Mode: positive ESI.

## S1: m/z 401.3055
* {81.070, 0.194} <C6H9+>
* {83.086, 0.084} <C6H11+>
* {93.070, 0.087} <C7H9+>
* {95.086, 0.143} <C7H11+>
* {97.101, 0.089} <C7H13+>
* {107.085, 0.091} <C8H11+>
* {109.101, 0.103} <C8H13+>
* {111.080, 0.071} <C7H11O+>
* {113.096, 0.083} <C7H13O+>
* {119.086, 0.094} <C9H11+>
* {121.065, 0.071} <C8H9O+>
* {121.101, 0.075}
* {125.096, 0.074}
* {131.086, 0.078} <C10H11+>
* {133.101, 0.106}
* {135.117, 0.122} <C10H15+>
* {139.075, 0.219} <C8H11O2+>
* {145.101, 0.083} <C11H13+>
* {147.117, 0.115} <C11H15+>
* {157.101, 0.101} <C12H13+>
* {159.117, 0.126} <C12H15+>
* {167.070, 0.164} <C9H11O3+>
* {175.112, 0.128} <C12H15O+>
* {189.128, 0.072} <C13H17O+>
* {189.164, 0.100} <C14H21+>
* {365.284, 0.082} <C26H37O+>
* {383.295, 0.127} <C26H39O2+>
* {401.306, 1.000} <C26H41O3+ (precursor)>
The ion is C26H41O3+. Confidence 1.00. It comes off at 356 s.

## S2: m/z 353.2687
* {79.054, 0.175} <C6H7+>
* {81.070, 0.874} <C6H9+>
* {83.085, 0.153} <C6H11+>
* {91.054, 0.097} <C7H7+>
* {93.070, 0.246} <C7H9+>
* {95.085, 1.000} <C7H11+>
* {97.065, 0.094} <C6H9O+>
* {97.101, 0.136} <C7H13+>
* {99.080, 0.181} <C6H11O+>
* {105.070, 0.093} <C8H9+>
* {107.085, 0.218} <C8H11+>
* {109.101, 0.585} <C8H13+>
* {119.085, 0.142} <C9H11+>
* {121.101, 0.200}
* {123.080, 0.112}
* {123.117, 0.143} <C9H15+>
* {125.096, 0.093}
* {127.112, 0.126} <C8H15O+>
* {133.101, 0.093}
* {135.117, 0.157} <C10H15+>
* {137.096, 0.088} <C9H13O+>
* {145.101, 0.093} <C11H13+>
* {147.117, 0.114} <C11H15+>
* {169.122, 0.292} <C10H17O2+>
* {279.231, 0.301} <C18H31O2+>
* {289.180, 0.143}
* {307.188, 0.112}
* {353.270, 0.334} <C21H37O4+ (precursor)>
The ion is C21H37O4+. Confidence 1.00. It comes off at 351 s.

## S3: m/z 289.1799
* {79.054, 0.098} <C6H7+>
* {81.070, 0.074} <C6H9+>
* {91.054, 0.135} <C7H7+>
* {93.070, 0.384} <C7H9+>
* {95.085, 0.160} <C7H11+>
* {99.080, 0.074} <C6H11O+>
* {105.070, 0.092} <C8H9+>
* {109.101, 0.071} <C8H13+>
* {111.080, 0.292} <C7H11O+>
* {119.085, 0.125} <C9H11+>
* {121.065, 0.191} <C8H9O+>
* {133.101, 0.072}
* {135.044, 0.097} <C8H7O2+>
* {143.085, 0.072} <C11H11+>
* {145.101, 0.106} <C11H13+>
* {149.096, 0.080} <C10H13O+>
* {163.075, 0.094} <C10H11O2+>
* {163.111, 0.092} <C11H15O+>
* {173.096, 0.106} <C12H13O+>
* {177.091, 0.166} <C11H13O2+>
* {187.112, 0.072} <C13H15O+>
* {191.107, 0.428} <C12H15O2+>
* {205.121, 0.079}
* {207.100, 0.108}
* {243.174, 0.386} <C17H23O+>
* {261.185, 0.118} <C17H25O2+>
* {271.169, 0.096} <C18H23O2+>
* {289.180, 1.000} <C18H25O3+ (precursor)>
The ion is C18H25O3+. Confidence 1.00. It comes off at 352 s.

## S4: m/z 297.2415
* {79.054, 0.399} <C6H7+>
* {81.070, 1.000} <C6H9+>
* {83.086, 0.517} <C6H11+>
* {91.054, 0.185} <C7H7+>
* {93.070, 0.678} <C7H9+>
* {95.085, 0.903} <C7H11+>
* {97.065, 0.279} <C6H9O+>
* {97.101, 0.219} <C7H13+>
* {99.080, 0.695} <C6H11O+>
* {107.085, 0.486} <C8H11+>
* {109.101, 0.669} <C8H13+>
* {111.080, 0.363} <C7H11O+>
* {119.085, 0.294} <C9H11+>
* {121.101, 0.801}
* {123.117, 0.359} <C9H15+>
* {125.096, 0.234}
* {131.085, 0.204} <C10H11+>
* {133.101, 0.270}
* {135.117, 0.786} <C10H15+>
* {137.096, 0.176} <C9H13O+>
* {139.111, 0.259} <C9H15O+>
* {149.133, 0.181} <C11H17+>
* {205.195, 0.294} <C15H25+>
* {215.180, 0.274} <C16H23+>
* {233.190, 0.461} <C16H25O+>
* {251.200, 0.720} <C16H27O2+>
* {279.195, 0.365}
* {297.245, 0.182} <C18H33O3+ (precursor)>
Likely formula C18H32O3 ([M+H]+, ion C18H33O3+). Confidence 0.79. It comes off at 349 s.

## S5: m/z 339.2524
* {79.054, 0.421} <C6H7+>
* {81.070, 0.870} <C6H9+>
* {83.086, 0.471} <C6H11+>
* {91.054, 0.218} <C7H7+>
* {93.070, 0.721} <C7H9+>
* {95.085, 0.965} <C7H11+>
* {97.101, 0.354} <C7H13+>
* {99.080, 0.402}
* {107.085, 0.750} <C8H11+>
* {109.101, 0.446} <C8H13+>
* {111.080, 0.212} <C7H11O+>
* {119.085, 0.262} <C9H11+>
* {121.101, 0.695}
* {123.080, 0.236}
* {123.117, 0.246} <C9H15+>
* {125.096, 0.222}
* {133.101, 0.268}
* {135.116, 0.486} <C10H15+>
* {137.133, 0.199} <C10H17+>
* {149.096, 0.231} <C10H13O+>
* {151.112, 0.197} <C10H15O+>
* {159.116, 0.249} <C12H15+>
* {219.211, 0.202}
* {241.180, 0.208}
* {275.200, 0.325} <C18H27O2+>
* {293.210, 0.833} <C18H29O3+>
* {321.241, 0.356} <C20H33O3+>
* {339.252, 1.000} <C20H35O4+ (precursor)>
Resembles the [M+H-H2O]+ spectrum of FA 18:2;O3 (m/z 311.2217); the precursor differs by +C2H4. That gives C20H35O4+. Treat the relationship as a lead only. It comes off at 350 s.

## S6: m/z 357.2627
* {79.054, 0.058} <C6H7+>
* {81.070, 0.156} <C6H9+>
* {83.085, 0.079} <C6H11+>
* {93.070, 0.044} <C7H9+>
* {95.086, 0.158} <C7H11+>
* {97.065, 0.033} <C6H9O+>
* {97.101, 0.095} <C7H13+>
* {99.080, 0.033} <C6H11O+>
* {107.086, 0.086} <C8H11+>
* {109.065, 0.029} <C7H9O+>
* {109.101, 0.106} <C8H13+>
* {111.044, 0.039} <C6H7O2+>
* {111.080, 0.029} <C7H11O+>
* {119.085, 0.038} <C9H11+>
* {121.101, 0.127}
* {125.096, 0.049}
* {131.085, 0.029} <C10H11+>
* {133.101, 0.034}
* {135.117, 0.077} <C10H15+>
* {147.117, 0.034} <C11H15+>
* {149.133, 0.035} <C11H17+>
* {159.117, 0.032} <C12H15+>
* {265.217, 0.035} <C17H29O2+>
* {265.253, 0.073} <C18H33O+>
* {275.201, 0.050} <C18H27O2+>
* {293.211, 0.092} <C18H29O3+>
* {339.290, 0.048}
* {357.261, 1.000} <C20H37O5+ (precursor)>
Ion formula probably C20H37O5+. Another ion of the same compound would help confirm this. Confidence 0.90. It comes off at 352 s.

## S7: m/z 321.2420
* {79.054, 0.293} <C6H7+>
* {81.070, 0.538} <C6H9+>
* {83.086, 0.236} <C6H11+>
* {91.054, 0.257} <C7H7+>
* {93.070, 0.450} <C7H9+>
* {95.049, 0.256} <C6H7O+>
* {95.085, 0.615} <C7H11+>
* {97.101, 0.234} <C7H13+>
* {105.070, 0.277} <C8H9+>
* {107.085, 0.563} <C8H11+>
* {109.101, 0.409} <C8H13+>
* {119.085, 0.373} <C9H11+>
* {121.101, 0.313}
* {123.080, 0.199}
* {125.096, 0.292}
* {131.085, 0.203} <C10H11+>
* {133.101, 0.365}
* {135.080, 0.197}
* {135.117, 0.297} <C10H15+>
* {137.096, 0.383} <C9H13O+>
* {145.101, 0.260} <C11H13+>
* {147.118, 0.225} <C11H15+>
* {149.096, 0.484} <C10H13O+>
* {151.112, 0.351} <C10H15O+>
* {159.116, 0.209} <C12H15+>
* {217.144, 0.197}
* {275.201, 1.000} <C18H27O2+>
* {321.242, 0.928} <C20H33O3+ (precursor)>
The ion is C20H33O3+. Confidence 1.00. It comes off at 352 s.

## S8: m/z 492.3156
* {79.054, 0.115} <C6H7+>
* {83.086, 0.694} <C6H11+>
* {93.070, 0.136} <C7H9+>
* {95.086, 0.053} <C7H11+>
* {97.101, 0.532} <C7H13+>
* {107.085, 0.274} <C8H11+>
* {109.101, 0.050} <C8H13+>
* {111.080, 0.514} <C7H11O+>
* {121.065, 0.053} <C8H9O+>
* {125.096, 0.893}
* {129.091, 0.077} <C7H13O2+>
* {135.080, 0.248}
* {139.075, 0.410} <C8H11O2+>
* {153.091, 0.226} <C9H13O2+>
* {157.086, 0.522} <C8H13O3+>
* {157.122, 0.080} <C9H17O2+>
* {171.101, 0.139} <C9H15O3+>
* {171.138, 0.076} <C10H19O2+>
* {175.096, 0.366} <C8H15O4+>
* {189.112, 0.439} <C9H17O4+>
* {203.128, 0.389} <C10H19O4+>
* {213.112, 0.395} <C11H17O4+>
* {217.143, 0.436} <C11H21O4+>
* {227.128, 0.490} <C12H19O4+>
* {259.154, 0.949} <C13H23O5+>
* {273.169, 1.000} <C14H25O5+>
* {429.248, 0.092} <C22H37O8+>
* {457.279, 0.912} <C24H41O8+>
Likely formula C24H42O9 ([M+NH4]+, ion C24H46NO9+). Confidence 0.93. It comes off at 354 s.

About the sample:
Species named by the depositors: Homo sapiens
MS platform: Q Exactive
Study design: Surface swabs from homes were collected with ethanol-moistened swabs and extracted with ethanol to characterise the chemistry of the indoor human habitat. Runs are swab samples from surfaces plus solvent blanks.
Setting: house
Material: surface swab
Extract: ethanol
Project: Homechem LCMS data
Tags: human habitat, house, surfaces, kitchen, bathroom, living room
